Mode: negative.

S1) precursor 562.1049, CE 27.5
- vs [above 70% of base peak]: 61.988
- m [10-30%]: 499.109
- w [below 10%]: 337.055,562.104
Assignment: Not annotated.

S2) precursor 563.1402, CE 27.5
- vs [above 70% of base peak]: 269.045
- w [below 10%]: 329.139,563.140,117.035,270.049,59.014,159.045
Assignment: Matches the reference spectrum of Apiin. Formula C26H28O14, ion [M-H]-, structure O=c1cc(-c2ccc(O)cc2)oc2cc(OC3OC(CO)C(O)C(O)C3OC3OCC(O)(CO)C3O)cc(O)c12. No standard was run, so an isomer is possible. Compound class: Phenylpropanoids and polyketides > Flavonoids.
Assigned peaks: 563.140 C26H27O14- (precursor); 269.045 C15H9O5-; 159.045 C10H7O2-; 117.035 C8H5O-

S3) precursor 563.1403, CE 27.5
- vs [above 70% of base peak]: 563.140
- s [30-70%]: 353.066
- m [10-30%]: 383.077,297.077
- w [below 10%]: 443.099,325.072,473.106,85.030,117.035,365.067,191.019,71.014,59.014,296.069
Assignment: [M-H]- of C26H28O14: O=c1cc(-c2ccc(O)cc2)oc2c(C3OC(CO)C(O)C(O)C3O)c(O)c(C3OC(CO)C(O)C3O)c(O)c12, or an isomer much like it. (p = 0.98).
Structure candidates for C26H28O14 [M-H]-, most likely first: 14% Schaftoside, O=c1cc(-c2ccc(O)cc2)oc2c(C3OCC(O)C(O)C3O)c(O)c(C3OC(CO)C(O)C(O)C3O)c(O)c12; 11% Isoschaftoside, O=c1cc(-c2ccc(O)cc2)oc2c(C3OC(CO)C(O)C(O)C3O)c(O)c(C3OCC(O)C(O)C3O)c(O)c12; 5% Apigenin 6-C-glucoside 8-C-arabinoside, O=c1cc(-c2ccc(O)cc2)oc2c(C3OC(CO)C(O)C3O)c(O)c(C3OC(CO)C(O)C(O)C3O)c(O)c12; 3% O=c1cc(-c2ccc(O)cc2)oc2c(C3OC(CO)C(O)C(O)C3O)c(O)c(C3OC(CO)C(O)C3O)c(O)c12; 67% not listed
Assigned peaks: 563.140 C26H27O14- (precursor); 443.099 C22H19O10- (loss of C4H8O4); 383.077 C20H15O8- (loss of C6H12O6); 365.067 C20H13O7- (loss of C6H14O7); 353.066 C19H13O7-; 325.072 C18H13O6-; 297.077 C17H13O5-; 191.019 C6H7O7-; 117.035 C8H5O-; 85.030 C4H5O2-; 71.014 C3H3O2-; 59.014 C2H3O2-

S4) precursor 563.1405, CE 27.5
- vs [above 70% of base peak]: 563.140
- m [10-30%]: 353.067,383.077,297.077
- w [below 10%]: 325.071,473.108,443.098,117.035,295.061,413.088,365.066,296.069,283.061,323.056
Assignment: [M-H]- of C26H28O14: O=c1cc(-c2ccc(O)cc2)oc2c(C3OC(CO)C(O)C(O)C3O)c(O)c(C3OC(CO)C(O)C3O)c(O)c12, or an isomer much like it. (p = 1.00).
Structure candidates for C26H28O14 [M-H]-, most likely first: 14% Schaftoside, O=c1cc(-c2ccc(O)cc2)oc2c(C3OCC(O)C(O)C3O)c(O)c(C3OC(CO)C(O)C(O)C3O)c(O)c12; 11% Isoschaftoside, O=c1cc(-c2ccc(O)cc2)oc2c(C3OC(CO)C(O)C(O)C3O)c(O)c(C3OCC(O)C(O)C3O)c(O)c12; 5% Apigenin 6-C-glucoside 8-C-arabinoside, O=c1cc(-c2ccc(O)cc2)oc2c(C3OC(CO)C(O)C3O)c(O)c(C3OC(CO)C(O)C(O)C3O)c(O)c12; 3% O=c1cc(-c2ccc(O)cc2)oc2c(C3OC(CO)C(O)C(O)C3O)c(O)c(C3OC(CO)C(O)C3O)c(O)c12; 67% not listed
Assigned peaks: 563.140 C26H27O14- (precursor); 473.108 C23H21O11- (loss of C3H6O3); 443.098 C22H19O10- (loss of C4H8O4); 413.088 C21H17O9- (loss of C5H10O5); 383.077 C20H15O8- (loss of C6H12O6); 353.067 C19H13O7-; 325.071 C18H13O6-; 323.056 C18H11O6-; 297.077 C17H13O5-; 296.069 C17H12O5-•; 295.061 C17H11O5-; 283.061 C16H11O5-; 117.035 C8H5O-

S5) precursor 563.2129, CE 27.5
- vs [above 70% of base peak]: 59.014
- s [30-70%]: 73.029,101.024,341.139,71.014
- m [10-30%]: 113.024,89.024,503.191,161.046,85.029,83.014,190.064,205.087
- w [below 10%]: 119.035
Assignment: The ion is C28H35O12-. (p = 0.99).
Assigned peaks: 503.191 C26H31O10- (loss of C2H4O2); 341.139 C20H21O5-; 205.087 C12H13O3-; 190.064 C11H10O3-•; 161.046 C6H9O5-; 119.035 C4H7O4-; 113.024 C5H5O3-; 101.024 C4H5O3-; 89.024 C3H5O3-; 85.029 C4H5O2-; 83.014 C4H3O2-; 73.029 C3H5O2-; 71.014 C3H3O2-; 59.014 C2H3O2-

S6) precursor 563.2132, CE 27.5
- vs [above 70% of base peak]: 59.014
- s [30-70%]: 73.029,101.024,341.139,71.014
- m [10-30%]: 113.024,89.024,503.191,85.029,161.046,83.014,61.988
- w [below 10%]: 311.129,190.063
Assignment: The ion is C28H35O12-. (p = 0.99).
Assigned peaks: 341.139 C20H21O5-; 311.129 C19H19O4-; 161.046 C6H9O5-; 113.024 C5H5O3-; 101.024 C4H5O3-; 89.024 C3H5O3-; 85.029 C4H5O2-; 83.014 C4H3O2-; 73.029 C3H5O2-; 71.014 C3H3O2-; 59.014 C2H3O2-

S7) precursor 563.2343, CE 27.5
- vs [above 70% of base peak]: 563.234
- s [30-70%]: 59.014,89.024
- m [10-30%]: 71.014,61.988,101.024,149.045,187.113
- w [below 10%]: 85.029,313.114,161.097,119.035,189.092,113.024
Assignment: The ion is C25H39O14-. (p = 1.00).
Assigned peaks: 563.234 C25H39O14- (precursor); 313.114 C11H21O10-; 189.092 C12H13O2-; 187.113 C13H15O-; 161.097 C11H13O-; 149.045 C5H9O5-; 119.035 C4H7O4-; 113.024 C5H5O3-; 101.024 C4H5O3-; 89.024 C3H5O3-; 85.029 C4H5O2-; 71.014 C3H3O2-; 59.014 C2H3O2-

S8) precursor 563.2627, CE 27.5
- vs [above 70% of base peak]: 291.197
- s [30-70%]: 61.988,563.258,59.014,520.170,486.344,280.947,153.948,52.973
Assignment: No annotation.

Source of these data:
Study organism: Rostellularia procumbens
MS platform: Q Exactive
Title: Reference metabolome of Rostellularia procumbens, several tissues, redundant spectra removed
